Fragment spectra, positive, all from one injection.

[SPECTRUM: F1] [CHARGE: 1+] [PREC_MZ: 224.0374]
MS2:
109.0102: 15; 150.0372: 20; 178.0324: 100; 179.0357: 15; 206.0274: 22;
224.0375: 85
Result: Likely formula C10H9NO3S ([M+H]+, ion C10H10NO3S+). (p = 0.99). Elutes at 263 s.
Ranked candidates for C10H9NO3S [M+H]+: 2-(2-oxo-1,3-benzothiazol-3-yl)propanoic acid, CC(C(=O)O)n1c(=O)sc2ccccc21 (0.10); 2-(3-oxo-1,2-benzothiazol-2-yl)propanoic acid, CC(C(=O)O)n1sc2ccccc2c1=O (0.04); none of these (0.86)
Annotated peaks: 109.0102: C6H5S+; 150.0372: C8H8NS+ (loss of C2H2O3); 178.0324: C9H8NOS+ (loss of CH2O2); 206.0274: C10H8NO2S+ (loss of H2O); 224.0375: C10H10NO3S+ precursor

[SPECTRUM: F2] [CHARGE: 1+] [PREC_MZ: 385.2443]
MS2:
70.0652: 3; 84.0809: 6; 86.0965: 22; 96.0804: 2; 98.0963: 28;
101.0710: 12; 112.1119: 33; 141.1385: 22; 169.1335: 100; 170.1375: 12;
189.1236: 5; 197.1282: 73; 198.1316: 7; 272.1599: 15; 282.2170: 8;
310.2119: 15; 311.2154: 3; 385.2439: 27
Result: Likely formula C18H32N4O5 ([M+H]+, ion C18H33N4O5+). (p = 0.97). Elutes at 264 s.
Annotated peaks: 84.0809: C5H10N+; 86.0965: C5H12N+; 98.0963: C6H12N+; 101.0710: C4H9N2O+; 112.1119: C7H14N+; 141.1385: C8H17N2+; 169.1335: C9H17N2O+; 189.1236: C8H17N2O3+; 197.1282: C10H17N2O2+; 272.1599: C12H22N3O4+; 282.2170: C15H28N3O2+; 310.2119: C16H28N3O3+ (loss of C2H5NO2); 385.2439: C18H33N4O5+ precursor

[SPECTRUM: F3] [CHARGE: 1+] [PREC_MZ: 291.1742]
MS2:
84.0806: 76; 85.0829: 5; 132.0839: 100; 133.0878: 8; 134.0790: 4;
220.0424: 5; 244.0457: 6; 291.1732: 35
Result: Likely formula C13H26N2O3S ([M+H]+, ion C13H27N2O3S+). Likely class: Carboxylic acids and derivatives. (p = 0.99). Elutes at 189 s.
Annotated peaks: 84.0806: C5H10N+; 132.0839: C6H14NS+; 291.1732: C13H27N2O3S+ precursor

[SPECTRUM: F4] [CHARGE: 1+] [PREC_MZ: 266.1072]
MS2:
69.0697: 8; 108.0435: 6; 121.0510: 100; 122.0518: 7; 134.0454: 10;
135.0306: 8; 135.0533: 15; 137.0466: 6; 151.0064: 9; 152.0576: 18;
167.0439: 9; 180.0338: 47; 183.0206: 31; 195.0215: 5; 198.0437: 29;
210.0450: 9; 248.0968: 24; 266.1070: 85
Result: Composition C11H16N5OS+; not identified further. (p = 0.97). Elutes at 340 s.
Annotated peaks: 69.0697: C5H9+; 108.0435: C6H6NO+; 121.0510: C5H5N4+; 134.0454: C5H4N5+; 135.0306: C5H3N4O+; 135.0533: C5H5N5+•; 137.0466: C5H5N4O+; 151.0064: C5H3N4S+; 180.0338: C6H6N5S+ (loss of C5H10O); 183.0206: C5H5N5OS+•; 198.0437: C6H8N5OS+ (loss of C5H8); 210.0450: C7H8N5OS+ (loss of C4H8); 248.0968: C11H14N5S+ (loss of H2O); 266.1070: C11H16N5OS+ precursor

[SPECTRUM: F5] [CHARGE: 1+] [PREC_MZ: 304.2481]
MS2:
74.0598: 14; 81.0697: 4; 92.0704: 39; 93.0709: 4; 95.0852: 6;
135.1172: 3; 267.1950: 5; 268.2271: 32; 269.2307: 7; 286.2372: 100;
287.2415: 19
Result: Likely formula C16H33NO4 ([M+H]+, ion C16H34NO4+). (p = 0.97). Elutes at 401 s.
Annotated peaks: 74.0598: C3H8NO+; 92.0704: C3H10NO2+; 95.0852: C7H11+; 268.2271: C16H30NO2+ (loss of 2 H2O); 286.2372: C16H32NO3+ (loss of H2O)

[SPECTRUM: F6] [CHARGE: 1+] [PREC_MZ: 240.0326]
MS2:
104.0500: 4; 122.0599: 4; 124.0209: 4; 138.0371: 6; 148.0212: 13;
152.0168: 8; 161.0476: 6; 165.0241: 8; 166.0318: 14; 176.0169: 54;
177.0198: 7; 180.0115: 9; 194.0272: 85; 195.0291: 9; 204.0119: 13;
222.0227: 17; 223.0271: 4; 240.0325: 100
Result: Likely formula C10H9NO4S ([M+H]+, ion C10H10NO4S+). (p = 0.98). Elutes at 182 s.
Ranked candidates for C10H9NO4S [M+H]+: 3-(1,3-benzothiazol-2-yl)-2,3-dihydroxypropanoic acid, O=C(O)C(O)C(O)c1nc2ccccc2s1 (0.07); 2-hydroxy-2-(3-oxo-4H-1,4-benzothiazin-2-yl)acetic acid, O=C(O)C(O)C1Sc2ccccc2NC1=O (0.04); none of these (0.89)
Annotated peaks: 104.0500: C7H6N+; 122.0599: C7H8NO+; 124.0209: C6H6NS+; 138.0371: C7H8NS+; 148.0212: C8H6NS+ (loss of C2H4O4); 152.0168: C7H6NOS+ (loss of C3H4O3); 166.0318: C8H8NOS+ (loss of C2H2O3); 176.0169: C9H6NOS+ (loss of CH2O2 + H2O); 180.0115: C8H6NO2S+ (loss of C2H4O2); 194.0272: C9H8NO2S+ (loss of CH2O2); 204.0119: C10H6NO2S+ (loss of 2 H2O); 240.0325: C10H10NO4S+ precursor

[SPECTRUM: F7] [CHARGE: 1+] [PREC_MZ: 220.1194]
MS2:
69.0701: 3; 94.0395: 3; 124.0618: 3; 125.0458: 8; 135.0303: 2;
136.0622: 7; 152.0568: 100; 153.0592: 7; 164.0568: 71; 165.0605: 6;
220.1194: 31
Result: Likely formula C10H13N5O ([M+H]+, ion C10H14N5O+). (p = 0.99). Elutes at 282 s.
Ranked candidates for C10H13N5O [M+H]+: 8-oxo-isopentenyladenine, CC(C)=CCNc1ncnc2[nH]c(=O)[nH]c12 (0.42); 6-(3-methylbut-2-enylimino)-3,5-dihydropurin-2-one, CC(C)=CCN=C1NC(=O)NC2=NC=NC21 (0.18); none of these (0.40)
Annotated peaks: 125.0458: C4H5N4O+ (loss of C6H9N); 136.0622: C5H6N5+ (loss of C5H8O); 152.0568: C5H6N5O+ (loss of C5H8); 164.0568: C6H6N5O+ (loss of C4H8); 220.1194: C10H14N5O+ precursor

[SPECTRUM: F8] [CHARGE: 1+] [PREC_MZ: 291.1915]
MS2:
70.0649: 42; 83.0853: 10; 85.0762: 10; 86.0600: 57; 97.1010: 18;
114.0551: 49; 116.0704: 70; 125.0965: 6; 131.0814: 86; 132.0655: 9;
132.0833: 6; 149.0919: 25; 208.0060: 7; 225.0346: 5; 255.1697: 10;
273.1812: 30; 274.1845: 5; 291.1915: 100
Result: Likely formula C13H26N2O5 ([M+H]+, ion C13H27N2O5+). Likely class: Carboxylic acids and derivatives. (p = 0.97). Elutes at 261 s.
Ranked candidates for C13H26N2O5 [M+H]+: CCCCCC(O)CC(=O)N(O)CCCC(N)C(=O)O (in silico) (0.16); none of these (0.84)
Annotated peaks: 70.0649: C4H8N+; 83.0853: C6H11+; 85.0762: C4H9N2+; 86.0600: C4H8NO+; 97.1010: C7H13+; 114.0551: C5H8NO2+; 116.0704: C5H10NO2+; 125.0965: C8H13O+; 131.0814: C5H11N2O2+; 132.0655: C5H10NO3+; 149.0919: C5H13N2O3+; 255.1697: C13H23N2O3+ (loss of 2 H2O); 273.1812: C13H25N2O4+ (loss of H2O); 291.1915: C13H27N2O5+ precursor

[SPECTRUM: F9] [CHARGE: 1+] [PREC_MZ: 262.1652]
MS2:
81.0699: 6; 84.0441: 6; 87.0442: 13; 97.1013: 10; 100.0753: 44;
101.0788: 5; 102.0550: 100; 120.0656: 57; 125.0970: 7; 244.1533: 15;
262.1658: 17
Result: Likely formula C12H23NO5 ([M+H]+, ion C12H24NO5+). (p = 0.97). Elutes at 350 s.
Annotated peaks: 81.0699: C6H9+; 84.0441: C4H6NO+; 87.0442: C4H7O2+; 97.1013: C7H13+; 100.0753: C5H10NO+; 102.0550: C4H8NO2+; 120.0656: C4H10NO3+; 244.1533: C12H22NO4+ (loss of H2O); 262.1658: C12H24NO5+ precursor

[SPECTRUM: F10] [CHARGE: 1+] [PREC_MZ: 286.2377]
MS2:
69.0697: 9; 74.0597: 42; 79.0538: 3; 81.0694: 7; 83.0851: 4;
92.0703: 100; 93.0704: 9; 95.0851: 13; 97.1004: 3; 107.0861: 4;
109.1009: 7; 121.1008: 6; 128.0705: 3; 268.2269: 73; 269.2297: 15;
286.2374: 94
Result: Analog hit: FA 13:1 amide of threonine | [M+H]+ | delta -27.9949 | -CO. Likely C16H31NO3, observed as [M+H]+. The link is tentative. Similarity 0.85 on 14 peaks. Co-elutes with F5, which gives this ion as a fragment: possibly formed in the source. Elutes at 402 s.
Annotated peaks: 69.0697: C5H9+; 74.0597: C3H8NO+; 79.0538: C6H7+; 81.0694: C6H9+; 83.0851: C6H11+; 92.0703: C3H10NO2+; 93.0704: C7H9+; 95.0851: C7H11+; 97.1004: C7H13+; 107.0861: C8H11+; 109.1009: C8H13+; 121.1008: C9H13+; 268.2269: C16H30NO2+ (loss of H2O); 286.2374: C16H32NO3+ precursor

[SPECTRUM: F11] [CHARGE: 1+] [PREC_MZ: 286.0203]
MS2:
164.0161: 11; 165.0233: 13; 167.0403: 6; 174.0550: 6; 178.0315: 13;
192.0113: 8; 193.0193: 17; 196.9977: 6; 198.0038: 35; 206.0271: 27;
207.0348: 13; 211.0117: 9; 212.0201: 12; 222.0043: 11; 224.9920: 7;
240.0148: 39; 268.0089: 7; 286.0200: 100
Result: Composition C11H12NO4S2+; not identified further. (p = 0.91). Elutes at 296 s.
Annotated peaks: 164.0161: C8H6NOS+; 165.0233: C8H7NOS+•; 167.0403: C8H9NOS+•; 174.0550: C10H8NO2+; 178.0315: C9H8NOS+; 192.0113: C9H6NO2S+ (loss of C2H6O2S); 193.0193: C9H7NO2S+•; 198.0038: C8H8NOS2+ (loss of C3H4O3); 206.0271: C10H8NO2S+ (loss of CH4O2S); 207.0348: C10H9NO2S+•; 211.0117: C9H9NOS2+•; 212.0201: C9H10NOS2+ (loss of C2H2O3); 222.0043: C10H8NOS2+ (loss of CH2O2 + H2O); 240.0148: C10H10NO2S2+ (loss of CH2O2); 268.0089: C11H10NO3S2+ (loss of H2O); 286.0200: C11H12NO4S2+ precursor

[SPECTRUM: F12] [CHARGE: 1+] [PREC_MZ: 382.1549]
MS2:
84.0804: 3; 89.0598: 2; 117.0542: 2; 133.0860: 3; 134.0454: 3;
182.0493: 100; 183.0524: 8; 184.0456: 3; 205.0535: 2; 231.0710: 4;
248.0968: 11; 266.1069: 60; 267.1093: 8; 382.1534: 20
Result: Likely formula C16H23N5O4S ([M+H]+, ion C16H24N5O4S+). (p = 0.92). Elutes at 343 s.
Ranked candidates for C16H23N5O4S [M+H]+: CSc1nc(NCC=C(C)CO)c2ncn(C3CC(O)C(CO)O3)c2n1 (in silico) (0.20); none of these (0.80)
Annotated peaks: 182.0493: C6H8N5S+; 248.0968: C11H14N5S+; 266.1069: C11H16N5OS+; 382.1534: C16H24N5O4S+ precursor

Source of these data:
Sample origin: Burkholderia cenocepacia
Instrument: impact II
This injection: method: positive mode, impact II; genotype: hmgA mutant (pyomelanin-producing); medium: synthetic CF sputum medium (SCFM2); strain: K56-2
Study: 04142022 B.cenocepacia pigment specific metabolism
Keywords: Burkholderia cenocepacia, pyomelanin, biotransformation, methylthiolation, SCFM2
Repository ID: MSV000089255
